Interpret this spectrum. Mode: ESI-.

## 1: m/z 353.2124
353.212:100[C23H29O3- precursor] 301.211:1 177.092:1[C11H13O2-] 163.112:1[C11H15O-] 131.036:1
Best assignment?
Composition C23H29O3-; not identified further. Estimated probability 0.98. Eluted at 38.0 min. CE 21.5.
Ranked candidates for C23H30O3 [M-H]-: Cc1cc(C(C)(C)C)cc(Cc2cc(C(C)(C)C)cc(C=O)c2O)c1O (14%); not listed (86%)

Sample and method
Sample origin: Solanum lycopersicum
MS platform: Thermo Q Exactive Plus Orbitrap
Sample metadata: method: C30 reversed phase, negative mode; strain: Moneymaker; material: roots; extract: isopropanol/chloroform/methanol lipid extraction; treatment: control (no waterlogging)
Study: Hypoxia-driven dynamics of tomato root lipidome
